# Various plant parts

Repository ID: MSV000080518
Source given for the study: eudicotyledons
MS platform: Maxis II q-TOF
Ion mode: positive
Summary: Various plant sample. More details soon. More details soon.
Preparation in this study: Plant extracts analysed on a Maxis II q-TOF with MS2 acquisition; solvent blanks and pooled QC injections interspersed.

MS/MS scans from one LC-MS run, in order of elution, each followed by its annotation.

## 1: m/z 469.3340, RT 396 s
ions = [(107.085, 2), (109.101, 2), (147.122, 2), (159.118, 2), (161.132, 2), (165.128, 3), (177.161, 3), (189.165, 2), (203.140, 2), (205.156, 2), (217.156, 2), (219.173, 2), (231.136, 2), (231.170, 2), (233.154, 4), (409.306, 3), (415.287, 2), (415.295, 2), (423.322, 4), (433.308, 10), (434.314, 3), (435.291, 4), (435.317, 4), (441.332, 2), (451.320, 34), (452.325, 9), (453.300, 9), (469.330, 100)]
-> The ion is C30H45O4+. Estimated probability 0.99.
Peak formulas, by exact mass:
- 107.085 C8H11+
- 109.101 C8H13+
- 159.118 C12H15+
- 165.128 C11H17O+
- 233.154 C15H21O2+
- 433.308 C30H41O2+ (loss of 2 H2O)
- 435.291 C29H39O3+ (loss of CH6O)
- 451.320 C30H43O3+ (loss of H2O)
- 453.300 C29H41O4+ (loss of CH4)
- 469.330 C30H45O4+ (precursor)

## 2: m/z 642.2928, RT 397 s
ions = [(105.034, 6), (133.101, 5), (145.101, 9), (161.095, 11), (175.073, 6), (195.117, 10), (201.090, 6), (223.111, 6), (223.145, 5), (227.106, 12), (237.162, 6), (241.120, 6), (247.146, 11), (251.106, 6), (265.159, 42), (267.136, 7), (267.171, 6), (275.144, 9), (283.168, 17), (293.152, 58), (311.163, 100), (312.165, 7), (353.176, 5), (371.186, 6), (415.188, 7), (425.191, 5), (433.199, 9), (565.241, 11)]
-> The ion is C32H45NNaO11+. Another ion of the same compound would help confirm this. Estimated probability 0.90.
Peak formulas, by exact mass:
- 105.034 C7H5O+
- 145.101 C11H13+
- 161.095 C11H13O+
- 175.073 C9H12NaO2+
- 195.117 C15H15+
- 201.090 C13H13O2+
- 223.111 C16H15O+
- 227.106 C15H15O2+
- 241.120 C14H18NaO2+
- 251.106 C17H15O2+
- 265.159 C19H21O+
- 267.136 C16H20NaO2+
- 267.171 C17H24NaO+
- 275.144 C20H19O+
- 353.176 C22H25O4+
- 371.186 C22H27O5+
- 415.188 C25H28NaO4+
- 433.199 C25H30NaO5+

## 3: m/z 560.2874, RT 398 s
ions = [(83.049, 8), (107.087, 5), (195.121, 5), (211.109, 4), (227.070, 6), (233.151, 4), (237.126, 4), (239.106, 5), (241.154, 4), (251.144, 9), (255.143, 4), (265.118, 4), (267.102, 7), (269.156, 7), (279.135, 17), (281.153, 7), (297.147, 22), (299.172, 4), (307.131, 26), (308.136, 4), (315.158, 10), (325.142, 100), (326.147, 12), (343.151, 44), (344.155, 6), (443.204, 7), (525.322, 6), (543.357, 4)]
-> Likely formula C30H38O9 ([M+NH4]+, ion C30H42NO9+). Estimated probability 0.96.
Peak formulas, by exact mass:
- 83.049 C5H7O+
- 227.070 C14H11O3+
- 239.106 C16H15O2+
- 251.144 C18H19O+
- 267.102 C17H15O3+
- 281.153 C19H21O2+
- 297.147 C19H21O3+
- 307.131 C20H19O3+
- 315.158 C19H23O4+
- 325.142 C20H21O4+
- 443.204 C25H31O7+ (loss of C5H11NO2)

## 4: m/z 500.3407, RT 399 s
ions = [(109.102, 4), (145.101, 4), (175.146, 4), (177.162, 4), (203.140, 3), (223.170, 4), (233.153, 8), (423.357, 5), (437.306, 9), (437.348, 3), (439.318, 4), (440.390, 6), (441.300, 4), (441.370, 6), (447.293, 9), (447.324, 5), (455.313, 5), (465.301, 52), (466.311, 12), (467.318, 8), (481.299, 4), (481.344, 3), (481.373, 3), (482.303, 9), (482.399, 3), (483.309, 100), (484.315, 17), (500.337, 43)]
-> Likely formula C30H42O5 ([M+NH4]+, ion C30H46NO5+). Estimated probability 0.92.
Peak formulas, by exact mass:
- 109.102 C8H13+
- 233.153 C15H21O2+
- 437.306 C29H41O3+ (loss of CH5NO2)
- 441.300 C28H41O4+ (loss of C2H5NO)
- 455.313 C29H43O4+ (loss of CH3NO)
- 465.301 C30H41O4+ (loss of H2O + NH3)
- 483.309 C30H43O5+ (loss of NH3)
- 500.337 C30H46NO5+ (precursor)

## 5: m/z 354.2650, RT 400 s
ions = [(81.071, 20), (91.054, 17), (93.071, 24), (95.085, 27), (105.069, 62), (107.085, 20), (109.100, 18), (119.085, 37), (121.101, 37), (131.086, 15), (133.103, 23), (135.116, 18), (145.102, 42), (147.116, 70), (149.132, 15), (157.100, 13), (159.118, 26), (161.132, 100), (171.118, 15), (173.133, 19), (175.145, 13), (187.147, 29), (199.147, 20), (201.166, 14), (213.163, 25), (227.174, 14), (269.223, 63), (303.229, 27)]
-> The ion is C20H36NO4+. Estimated probability 0.98.
Peak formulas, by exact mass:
- 81.071 C6H9+
- 91.054 C7H7+
- 95.085 C7H11+
- 105.069 C8H9+
- 107.085 C8H11+
- 109.100 C8H13+
- 119.085 C9H11+
- 131.086 C10H11+
- 145.102 C11H13+
- 157.100 C12H13+ (loss of C8H23NO4)
- 159.118 C12H15+ (loss of C8H21NO4)
- 173.133 C13H17+ (loss of C7H19NO4)
- 187.147 C14H19+ (loss of C6H17NO4)

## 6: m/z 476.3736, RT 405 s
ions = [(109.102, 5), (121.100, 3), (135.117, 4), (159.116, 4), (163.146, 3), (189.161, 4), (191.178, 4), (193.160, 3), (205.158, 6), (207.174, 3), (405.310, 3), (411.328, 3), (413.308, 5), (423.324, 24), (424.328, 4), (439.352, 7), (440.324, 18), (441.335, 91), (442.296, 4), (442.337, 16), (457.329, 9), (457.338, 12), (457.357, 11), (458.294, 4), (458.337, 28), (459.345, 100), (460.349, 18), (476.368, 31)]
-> Likely formula C29H46O4 ([M+NH4]+, ion C29H50NO4+). Estimated probability 0.92.
Peak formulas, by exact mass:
- 205.158 C14H21O+
- 423.324 C29H43O2+ (loss of 2 H2O + NH3)
- 441.335 C29H45O3+ (loss of H2O + NH3)
- 457.357 C29H47NO3+•
- 458.337 C29H46O4+•
- 459.345 C29H47O4+ (loss of NH3)

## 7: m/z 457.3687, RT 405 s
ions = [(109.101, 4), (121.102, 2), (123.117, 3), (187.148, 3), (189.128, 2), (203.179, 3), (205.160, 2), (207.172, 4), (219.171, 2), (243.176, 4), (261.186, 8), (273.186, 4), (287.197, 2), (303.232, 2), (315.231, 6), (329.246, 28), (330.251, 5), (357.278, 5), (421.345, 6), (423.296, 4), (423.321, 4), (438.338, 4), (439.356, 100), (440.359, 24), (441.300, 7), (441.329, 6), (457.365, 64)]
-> The ion is C30H49O3+. Estimated probability 0.99.
Peak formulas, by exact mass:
- 109.101 C8H13+
- 261.186 C17H25O2+ (loss of C13H24O)
- 315.231 C21H31O2+ (loss of C9H18O)
- 329.246 C22H33O2+ (loss of C8H16O)
- 357.278 C24H37O2+ (loss of C6H12O)
- 421.345 C30H45O+ (loss of 2 H2O)
- 439.356 C30H47O2+ (loss of H2O)
- 457.365 C30H49O3+ (precursor)

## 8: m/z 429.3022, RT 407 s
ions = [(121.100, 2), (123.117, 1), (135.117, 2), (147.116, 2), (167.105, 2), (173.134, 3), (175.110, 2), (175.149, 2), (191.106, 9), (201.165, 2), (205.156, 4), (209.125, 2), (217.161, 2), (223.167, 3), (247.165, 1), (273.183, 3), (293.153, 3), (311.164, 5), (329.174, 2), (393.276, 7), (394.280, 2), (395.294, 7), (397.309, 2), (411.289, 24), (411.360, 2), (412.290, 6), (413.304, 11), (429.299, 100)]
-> The ion is C27H41O4+. Estimated probability 0.97.
Peak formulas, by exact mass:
- 147.116 C11H15+
- 191.106 C12H15O2+
- 273.183 C18H25O2+ (loss of C9H16O2)
- 329.174 C20H25O4+ (loss of C7H16)
- 393.276 C27H37O2+ (loss of 2 H2O)
- 411.289 C27H39O3+ (loss of H2O)
- 429.299 C27H41O4+ (precursor)

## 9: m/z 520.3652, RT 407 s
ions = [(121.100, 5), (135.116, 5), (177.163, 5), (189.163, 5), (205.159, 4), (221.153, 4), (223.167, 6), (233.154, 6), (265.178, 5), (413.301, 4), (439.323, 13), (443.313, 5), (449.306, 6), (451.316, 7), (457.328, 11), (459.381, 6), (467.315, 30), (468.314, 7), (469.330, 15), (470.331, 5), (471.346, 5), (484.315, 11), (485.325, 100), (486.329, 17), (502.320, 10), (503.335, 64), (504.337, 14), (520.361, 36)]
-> Likely formula C30H46O6 ([M+NH4]+, ion C30H50NO6+). Estimated probability 0.95.
Peak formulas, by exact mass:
- 177.163 C13H21+
- 205.159 C14H21O+
- 221.153 C14H21O2+
- 233.154 C15H21O2+
- 265.178 C16H25O3+
- 439.323 C29H43O3+ (loss of CH7NO3)
- 443.313 C28H43O4+ (loss of C2H7NO2)
- 449.306 C30H41O3+ (loss of H9NO3)
- 457.328 C29H45O4+ (loss of CH5NO2)
- 467.315 C30H43O4+ (loss of 2 H2O + NH3)
- 485.325 C30H45O5+ (loss of H2O + NH3)
- 503.335 C30H47O6+ (loss of NH3)
- 520.361 C30H50NO6+ (precursor)

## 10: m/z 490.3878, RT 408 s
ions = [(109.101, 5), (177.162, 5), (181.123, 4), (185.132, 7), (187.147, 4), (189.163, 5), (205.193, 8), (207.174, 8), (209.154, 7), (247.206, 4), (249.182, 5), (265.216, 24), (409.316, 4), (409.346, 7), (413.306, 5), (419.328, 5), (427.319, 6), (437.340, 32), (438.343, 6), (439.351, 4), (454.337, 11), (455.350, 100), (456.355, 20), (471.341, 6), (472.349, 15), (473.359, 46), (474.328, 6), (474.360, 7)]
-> Likely formula C30H48O4 ([M+NH4]+, ion C30H52NO4+). Estimated probability 0.96.
Peak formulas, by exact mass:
- 109.101 C8H13+
- 181.123 C11H17O2+
- 185.132 C14H17+
- 187.147 C14H19+
- 207.174 C14H23O+
- 209.154 C13H21O2+
- 247.206 C17H27O+
- 265.216 C17H29O2+
- 409.346 C29H45O+ (loss of CH7NO3)
- 413.306 C27H41O3+ (loss of C3H11NO)
- 427.319 C28H43O3+ (loss of C2H9NO)
- 437.340 C30H45O2+ (loss of 2 H2O + NH3)
- 455.350 C30H47O3+ (loss of H2O + NH3)

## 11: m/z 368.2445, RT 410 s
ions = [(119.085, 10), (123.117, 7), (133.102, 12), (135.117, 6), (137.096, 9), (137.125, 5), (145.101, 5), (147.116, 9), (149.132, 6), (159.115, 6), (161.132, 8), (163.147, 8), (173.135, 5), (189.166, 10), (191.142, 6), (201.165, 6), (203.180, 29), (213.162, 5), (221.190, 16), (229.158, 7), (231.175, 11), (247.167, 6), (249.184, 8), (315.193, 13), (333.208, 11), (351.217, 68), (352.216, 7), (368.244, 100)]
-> The ion is C20H34NO5+. Estimated probability 0.97.
Peak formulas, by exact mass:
- 119.085 C9H11+
- 137.096 C9H13O+
- 145.101 C11H13+
- 191.142 C13H19O+ (loss of C7H15NO4)
- 221.190 C15H25O+ (loss of C5H9NO4)
- 231.175 C16H23O+ (loss of C4H11NO4)
- 249.184 C16H25O2+ (loss of C4H9NO3)
- 333.208 C20H29O4+ (loss of H2O + NH3)
- 351.217 C20H31O5+ (loss of NH3)
- 368.244 C20H34NO5+ (precursor)

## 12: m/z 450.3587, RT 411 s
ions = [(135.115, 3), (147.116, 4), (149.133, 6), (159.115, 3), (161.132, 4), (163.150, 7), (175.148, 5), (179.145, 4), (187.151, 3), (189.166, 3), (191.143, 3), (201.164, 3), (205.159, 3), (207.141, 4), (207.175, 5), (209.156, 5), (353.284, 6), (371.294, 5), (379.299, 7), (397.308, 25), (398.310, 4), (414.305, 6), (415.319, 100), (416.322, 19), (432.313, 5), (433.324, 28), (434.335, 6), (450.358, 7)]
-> Likely formula C27H44O4 ([M+NH4]+, ion C27H48NO4+). Estimated probability 0.96.
Peak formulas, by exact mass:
- 147.116 C11H15+
- 207.175 C14H23O+
- 353.284 C25H37O+ (loss of C2H11NO3)
- 371.294 C25H39O2+ (loss of C2H9NO2)
- 379.299 C27H39O+ (loss of H9NO3)
- 397.308 C27H41O2+ (loss of 2 H2O + NH3)
- 415.319 C27H43O3+ (loss of H2O + NH3)
- 450.358 C27H48NO4+ (precursor)

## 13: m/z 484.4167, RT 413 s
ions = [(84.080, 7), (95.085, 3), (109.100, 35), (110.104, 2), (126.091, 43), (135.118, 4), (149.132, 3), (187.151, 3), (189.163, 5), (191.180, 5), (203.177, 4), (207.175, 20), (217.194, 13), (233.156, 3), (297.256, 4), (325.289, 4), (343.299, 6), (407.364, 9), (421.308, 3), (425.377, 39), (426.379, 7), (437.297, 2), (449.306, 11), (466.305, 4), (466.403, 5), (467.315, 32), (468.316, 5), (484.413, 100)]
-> Likely formula C32H53NO2 ([M+H]+, ion C32H54NO2+). Estimated probability 0.86.
Peak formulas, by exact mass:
- 84.080 C5H10N+
- 95.085 C7H11+
- 109.100 C8H13+
- 126.091 C7H12NO+
- 207.175 C14H23O+
- 217.194 C16H25+
- 297.256 C22H33+ (loss of C10H21NO2)
- 325.289 C24H37+ (loss of C8H17NO2)
- 343.299 C24H39O+ (loss of C8H15NO)
- 425.377 C30H49O+ (loss of C2H5NO)
- 466.403 C32H52NO+ (loss of H2O)
- 484.413 C32H54NO2+ (precursor)

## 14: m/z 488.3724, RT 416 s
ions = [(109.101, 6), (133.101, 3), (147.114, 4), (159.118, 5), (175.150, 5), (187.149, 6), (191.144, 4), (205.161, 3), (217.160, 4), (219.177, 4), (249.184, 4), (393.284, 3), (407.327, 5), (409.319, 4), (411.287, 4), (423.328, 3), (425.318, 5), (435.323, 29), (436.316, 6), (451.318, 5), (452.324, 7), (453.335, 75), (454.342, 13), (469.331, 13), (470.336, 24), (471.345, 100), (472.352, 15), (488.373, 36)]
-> Likely formula C30H46O4 ([M+NH4]+, ion C30H50NO4+). Estimated probability 0.96.
Peak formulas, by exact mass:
- 109.101 C8H13+
- 187.149 C14H19+
- 411.287 C27H39O3+ (loss of C3H11NO)
- 435.323 C30H43O2+ (loss of 2 H2O + NH3)
- 453.335 C30H45O3+ (loss of H2O + NH3)
- 454.342 C30H46O3+•
- 470.336 C30H46O4+•
- 471.345 C30H47O4+ (loss of NH3)
- 472.352 C30H48O4+•
- 488.373 C30H50NO4+ (precursor)

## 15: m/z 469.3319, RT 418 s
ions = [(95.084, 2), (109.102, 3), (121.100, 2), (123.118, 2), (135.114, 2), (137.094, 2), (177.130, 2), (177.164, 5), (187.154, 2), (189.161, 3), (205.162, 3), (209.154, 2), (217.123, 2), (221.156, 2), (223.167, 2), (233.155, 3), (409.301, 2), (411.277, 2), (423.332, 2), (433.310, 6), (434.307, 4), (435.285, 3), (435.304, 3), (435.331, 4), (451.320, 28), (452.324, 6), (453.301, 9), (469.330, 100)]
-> The ion is C30H45O4+. Estimated probability 0.90.
Peak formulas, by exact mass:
- 109.102 C8H13+
- 177.164 C13H21+
- 209.154 C13H21O2+
- 217.123 C14H17O2+
- 233.155 C15H21O2+
- 433.310 C30H41O2+ (loss of 2 H2O)
- 451.320 C30H43O3+ (loss of H2O)
- 453.301 C29H41O4+ (loss of CH4)
- 469.330 C30H45O4+ (precursor)

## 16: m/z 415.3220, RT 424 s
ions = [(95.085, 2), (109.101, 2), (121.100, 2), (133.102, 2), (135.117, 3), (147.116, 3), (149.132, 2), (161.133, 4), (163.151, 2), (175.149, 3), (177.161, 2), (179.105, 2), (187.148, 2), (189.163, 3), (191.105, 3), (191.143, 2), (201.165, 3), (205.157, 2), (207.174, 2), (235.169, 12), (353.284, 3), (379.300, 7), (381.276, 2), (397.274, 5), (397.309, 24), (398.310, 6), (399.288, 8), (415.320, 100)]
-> The ion is C27H43O3+. Estimated probability 0.98.
Peak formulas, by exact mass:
- 95.085 C7H11+
- 109.101 C8H13+
- 147.116 C11H15+
- 187.148 C14H19+
- 191.143 C13H19O+
- 207.174 C14H23O+
- 235.169 C15H23O2+ (loss of C12H20O)
- 353.284 C25H37O+ (loss of C2H6O2)
- 379.300 C27H39O+ (loss of 2 H2O)
- 397.309 C27H41O2+ (loss of H2O)
- 399.288 C26H39O3+ (loss of CH4)
- 415.320 C27H43O3+ (precursor)

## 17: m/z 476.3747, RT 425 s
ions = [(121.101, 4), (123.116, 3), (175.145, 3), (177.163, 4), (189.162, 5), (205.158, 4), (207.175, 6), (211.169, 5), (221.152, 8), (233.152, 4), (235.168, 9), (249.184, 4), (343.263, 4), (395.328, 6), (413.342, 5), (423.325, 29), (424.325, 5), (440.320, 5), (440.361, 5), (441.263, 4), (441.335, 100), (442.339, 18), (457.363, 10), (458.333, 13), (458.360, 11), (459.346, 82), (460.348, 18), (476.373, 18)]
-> Likely formula C29H46O4 ([M+NH4]+, ion C29H50NO4+). Estimated probability 0.93.
Peak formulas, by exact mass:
- 207.175 C14H23O+
- 211.169 C13H23O2+
- 249.184 C16H25O2+
- 413.342 C28H45O2+ (loss of CH5NO2)
- 423.325 C29H43O2+ (loss of 2 H2O + NH3)
- 441.335 C29H45O3+ (loss of H2O + NH3)
- 459.346 C29H47O4+ (loss of NH3)
- 476.373 C29H50NO4+ (precursor)

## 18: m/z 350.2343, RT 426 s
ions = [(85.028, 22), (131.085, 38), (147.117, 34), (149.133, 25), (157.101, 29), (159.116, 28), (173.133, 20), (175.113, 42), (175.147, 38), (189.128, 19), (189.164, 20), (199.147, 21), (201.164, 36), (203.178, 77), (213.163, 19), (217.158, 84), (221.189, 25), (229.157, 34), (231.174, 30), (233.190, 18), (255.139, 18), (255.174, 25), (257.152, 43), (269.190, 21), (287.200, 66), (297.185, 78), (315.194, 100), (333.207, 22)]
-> The ion is C20H32NO4+. Estimated probability 0.99.
Peak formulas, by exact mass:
- 85.028 C4H5O2+
- 131.085 C10H11+
- 147.117 C11H15+
- 157.101 C12H13+ (loss of C8H19NO4)
- 159.116 C12H15+ (loss of C8H17NO4)
- 173.133 C13H17+ (loss of C7H15NO4)
- 175.113 C12H15O+ (loss of C8H17NO3)
- 189.128 C13H17O+ (loss of C7H15NO3)
- 201.164 C15H21+ (loss of C5H11NO4)
- 213.163 C16H21+ (loss of C4H11NO4)
- 217.158 C15H21O+ (loss of C5H11NO3)
- 221.189 C15H25O+ (loss of C5H7NO3)
- 229.157 C16H21O+ (loss of C4H11NO3)
- 231.174 C16H23O+ (loss of C4H9NO3)
- 233.190 C16H25O+ (loss of C4H7NO3)
- 255.139 C17H19O2+ (loss of C3H13NO2)
- 255.174 C18H23O+ (loss of C2H9NO3)
- 269.190 C19H25O+ (loss of CH7NO3)
- 287.200 C19H27O2+ (loss of CH5NO2)
- 297.185 C20H25O2+ (loss of 2 H2O + NH3)
- 315.194 C20H27O3+ (loss of H2O + NH3)
- 333.207 C20H29O4+ (loss of NH3)

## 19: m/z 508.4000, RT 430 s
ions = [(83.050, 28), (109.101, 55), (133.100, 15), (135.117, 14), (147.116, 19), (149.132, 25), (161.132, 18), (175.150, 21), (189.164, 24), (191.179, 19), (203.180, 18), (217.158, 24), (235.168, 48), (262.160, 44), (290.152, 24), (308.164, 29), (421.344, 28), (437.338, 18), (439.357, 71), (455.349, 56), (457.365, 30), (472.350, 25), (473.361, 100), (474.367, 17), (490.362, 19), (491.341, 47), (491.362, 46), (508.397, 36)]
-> The ion is C30H54NO5+. Estimated probability 1.00.
Peak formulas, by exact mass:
- 83.050 C5H7O+
- 109.101 C8H13+
- 147.116 C11H15+
- 217.158 C15H21O+
- 235.168 C15H23O2+
- 262.160 C19H20N+
- 473.361 C30H49O4+ (loss of H2O + NH3)
- 508.397 C30H54NO5+ (precursor)

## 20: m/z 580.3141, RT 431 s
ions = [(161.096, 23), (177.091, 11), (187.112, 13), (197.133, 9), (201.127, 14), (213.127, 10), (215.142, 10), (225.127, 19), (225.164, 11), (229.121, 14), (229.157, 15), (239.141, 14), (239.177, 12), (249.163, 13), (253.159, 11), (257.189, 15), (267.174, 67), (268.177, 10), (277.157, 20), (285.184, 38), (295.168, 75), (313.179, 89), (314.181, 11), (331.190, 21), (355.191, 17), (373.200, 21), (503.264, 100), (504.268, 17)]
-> Likely formula C30H42O10 ([M+NH4]+, ion C30H46NO10+). Class: Prenol lipids. Estimated probability 1.00.
Peak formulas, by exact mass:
- 161.096 C11H13O+
- 177.091 C11H13O2+
- 187.112 C13H15O+
- 197.133 C15H17+
- 201.127 C14H17O+
- 213.127 C15H17O+
- 215.142 C15H19O+
- 225.127 C16H17O+
- 225.164 C17H21+
- 229.121 C15H17O2+
- 229.157 C16H21O+
- 249.163 C19H21+
- 253.159 C18H21O+
- 257.189 C18H25O+
- 267.174 C19H23O+
- 285.184 C19H25O2+
- 295.168 C20H23O2+
- 313.179 C20H25O3+
- 331.190 C20H27O4+
- 355.191 C22H27O4+
- 373.200 C22H29O5+
- 503.264 C28H39O8+ (loss of C2H7NO2)
